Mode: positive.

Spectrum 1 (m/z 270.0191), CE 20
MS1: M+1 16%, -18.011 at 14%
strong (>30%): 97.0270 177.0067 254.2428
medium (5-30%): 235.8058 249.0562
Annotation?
No confident match or formula. RT 27.1 min.

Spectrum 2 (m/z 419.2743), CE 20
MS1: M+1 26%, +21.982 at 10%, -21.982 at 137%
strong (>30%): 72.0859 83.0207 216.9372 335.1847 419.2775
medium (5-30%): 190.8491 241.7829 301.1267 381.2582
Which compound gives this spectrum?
Unassigned. RT 27.6 min.

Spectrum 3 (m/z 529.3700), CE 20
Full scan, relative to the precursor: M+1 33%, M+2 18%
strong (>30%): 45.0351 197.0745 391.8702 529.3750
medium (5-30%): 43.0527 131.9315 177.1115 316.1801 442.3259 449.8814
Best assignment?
Unknown. RT 27.2 min.

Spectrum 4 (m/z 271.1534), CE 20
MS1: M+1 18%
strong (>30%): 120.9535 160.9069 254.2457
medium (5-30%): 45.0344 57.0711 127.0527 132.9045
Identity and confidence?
Unassigned. RT 28.5 min.

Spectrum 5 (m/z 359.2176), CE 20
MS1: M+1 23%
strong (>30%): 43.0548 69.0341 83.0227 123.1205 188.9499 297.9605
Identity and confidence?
Not annotated. RT 28.7 min.

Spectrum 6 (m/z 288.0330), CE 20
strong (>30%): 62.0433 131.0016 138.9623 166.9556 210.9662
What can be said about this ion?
No confident match or formula. RT 27.1 min.

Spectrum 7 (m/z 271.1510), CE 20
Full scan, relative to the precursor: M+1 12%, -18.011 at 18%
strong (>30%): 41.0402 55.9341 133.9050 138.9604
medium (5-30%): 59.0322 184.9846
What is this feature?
Unassigned. RT 27.3 min.

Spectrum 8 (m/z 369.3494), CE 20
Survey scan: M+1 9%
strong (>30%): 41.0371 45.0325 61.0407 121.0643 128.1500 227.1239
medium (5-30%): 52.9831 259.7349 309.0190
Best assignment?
No annotation. RT 28.1 min.

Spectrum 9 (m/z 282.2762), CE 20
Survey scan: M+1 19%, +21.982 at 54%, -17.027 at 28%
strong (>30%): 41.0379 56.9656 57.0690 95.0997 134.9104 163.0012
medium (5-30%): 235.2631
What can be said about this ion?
Unassigned. RT 28.4 min.

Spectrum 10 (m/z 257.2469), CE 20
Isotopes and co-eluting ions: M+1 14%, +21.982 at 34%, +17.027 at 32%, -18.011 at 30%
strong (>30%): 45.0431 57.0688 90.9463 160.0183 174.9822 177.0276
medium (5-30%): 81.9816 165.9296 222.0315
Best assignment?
No annotation. RT 27.4 min.

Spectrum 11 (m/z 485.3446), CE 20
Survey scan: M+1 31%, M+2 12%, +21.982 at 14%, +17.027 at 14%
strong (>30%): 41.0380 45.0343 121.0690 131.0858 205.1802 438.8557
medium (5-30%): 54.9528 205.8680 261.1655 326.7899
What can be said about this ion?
No confident match or formula. RT 27.9 min.

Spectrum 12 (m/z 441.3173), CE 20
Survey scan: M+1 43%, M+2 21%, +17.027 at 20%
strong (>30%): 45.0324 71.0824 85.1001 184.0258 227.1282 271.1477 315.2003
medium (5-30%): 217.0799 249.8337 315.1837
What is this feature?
Unknown. RT 27.7 min.

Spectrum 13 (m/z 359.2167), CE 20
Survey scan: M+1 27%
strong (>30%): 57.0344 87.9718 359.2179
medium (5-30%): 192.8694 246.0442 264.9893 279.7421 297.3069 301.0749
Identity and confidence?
No annotation. RT 28.1 min.

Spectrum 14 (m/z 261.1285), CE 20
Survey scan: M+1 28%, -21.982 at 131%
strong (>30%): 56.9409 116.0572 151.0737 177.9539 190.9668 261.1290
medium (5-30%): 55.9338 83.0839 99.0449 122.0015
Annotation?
No annotation. RT 27.3 min.

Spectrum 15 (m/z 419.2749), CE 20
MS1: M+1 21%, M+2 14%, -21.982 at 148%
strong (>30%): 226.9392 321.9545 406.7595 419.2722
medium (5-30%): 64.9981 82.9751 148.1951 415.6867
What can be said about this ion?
Not annotated. RT 27.4 min.

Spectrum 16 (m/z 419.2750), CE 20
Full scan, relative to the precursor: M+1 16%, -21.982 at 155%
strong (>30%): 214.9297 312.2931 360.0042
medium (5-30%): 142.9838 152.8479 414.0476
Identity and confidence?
Unassigned. RT 28.7 min.

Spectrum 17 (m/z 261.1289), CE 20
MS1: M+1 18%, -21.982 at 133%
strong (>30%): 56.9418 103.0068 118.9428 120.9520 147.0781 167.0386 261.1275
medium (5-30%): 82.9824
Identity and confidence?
No annotation. RT 27.2 min.

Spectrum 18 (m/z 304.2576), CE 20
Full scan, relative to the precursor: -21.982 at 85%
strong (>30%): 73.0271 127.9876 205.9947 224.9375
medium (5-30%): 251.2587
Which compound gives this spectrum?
Unassigned. RT 28.4 min.

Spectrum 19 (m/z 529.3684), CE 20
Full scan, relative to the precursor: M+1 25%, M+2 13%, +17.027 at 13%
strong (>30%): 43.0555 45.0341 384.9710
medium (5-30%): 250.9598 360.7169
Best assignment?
No confident match or formula. RT 27.9 min.

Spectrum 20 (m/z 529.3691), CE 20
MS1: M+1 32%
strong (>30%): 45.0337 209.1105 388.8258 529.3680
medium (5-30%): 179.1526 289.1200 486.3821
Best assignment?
No confident match or formula. RT 28.4 min.

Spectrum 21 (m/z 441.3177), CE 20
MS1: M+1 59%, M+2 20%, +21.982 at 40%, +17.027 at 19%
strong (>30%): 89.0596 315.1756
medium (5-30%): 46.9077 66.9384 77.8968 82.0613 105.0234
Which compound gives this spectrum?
No confident match or formula. RT 27.2 min.

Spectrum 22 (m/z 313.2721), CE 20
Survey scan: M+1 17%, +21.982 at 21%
strong (>30%): 43.0545 [C3H7+] 57.0699 [C4H9+] 83.0853 [C6H11+] 131.9570 255.0148 261.9987
medium (5-30%): 128.8732 163.1033
What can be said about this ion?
Composition C19H37O3+; not identified further. Estimated probability 0.99. RT 28.0 min.

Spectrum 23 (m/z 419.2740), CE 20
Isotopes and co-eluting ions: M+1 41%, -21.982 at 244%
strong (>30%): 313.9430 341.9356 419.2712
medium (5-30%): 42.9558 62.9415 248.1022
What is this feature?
Unknown. RT 28.5 min.

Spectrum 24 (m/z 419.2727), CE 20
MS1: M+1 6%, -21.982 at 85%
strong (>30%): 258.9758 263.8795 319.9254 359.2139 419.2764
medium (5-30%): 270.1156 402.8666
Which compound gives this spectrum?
Not annotated. RT 27.5 min.

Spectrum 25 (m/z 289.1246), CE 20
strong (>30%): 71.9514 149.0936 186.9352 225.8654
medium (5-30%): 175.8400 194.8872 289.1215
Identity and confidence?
Not annotated. RT 28.0 min.

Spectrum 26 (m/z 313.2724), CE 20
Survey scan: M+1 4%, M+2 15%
strong (>30%): 41.0378 [C3H5+] 45.0332 [C2H5O+] 55.0540 [C4H7+] 57.0677 178.9317
medium (5-30%): 97.8815 104.0768 127.0667
What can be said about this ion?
Composition C19H37O3+; not identified further. Estimated probability 0.95. RT 28.2 min.

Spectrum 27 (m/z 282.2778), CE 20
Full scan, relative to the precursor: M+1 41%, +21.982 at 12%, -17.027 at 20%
strong (>30%): 45.0323 [C2H5O+] 57.0696 [C4H9+] 69.0692 [C5H9+]
medium (5-30%): 46.0663 55.0533 [C4H7+] 111.1157 [C8H15+ loss of C10H21NO] 130.9801 160.9887
Which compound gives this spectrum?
Composition C18H36NO+; not identified further. Estimated probability 0.97. RT 28.4 min.

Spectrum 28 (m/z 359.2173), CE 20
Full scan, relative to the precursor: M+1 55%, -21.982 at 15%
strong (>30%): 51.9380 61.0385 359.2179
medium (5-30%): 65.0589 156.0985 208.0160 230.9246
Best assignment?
No confident match or formula. RT 28.7 min.

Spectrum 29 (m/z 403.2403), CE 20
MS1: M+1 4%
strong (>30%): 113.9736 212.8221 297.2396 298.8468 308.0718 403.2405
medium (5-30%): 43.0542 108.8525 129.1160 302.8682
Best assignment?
No annotation. RT 27.1 min.

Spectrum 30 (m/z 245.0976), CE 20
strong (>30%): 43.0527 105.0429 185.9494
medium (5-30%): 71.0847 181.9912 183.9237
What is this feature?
No confident match or formula. RT 28.0 min.

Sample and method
Source: Homo sapiens
Instrument: Bruker TIMS tof MS
Extract: FASP residue (concentrate)
Material: urine
This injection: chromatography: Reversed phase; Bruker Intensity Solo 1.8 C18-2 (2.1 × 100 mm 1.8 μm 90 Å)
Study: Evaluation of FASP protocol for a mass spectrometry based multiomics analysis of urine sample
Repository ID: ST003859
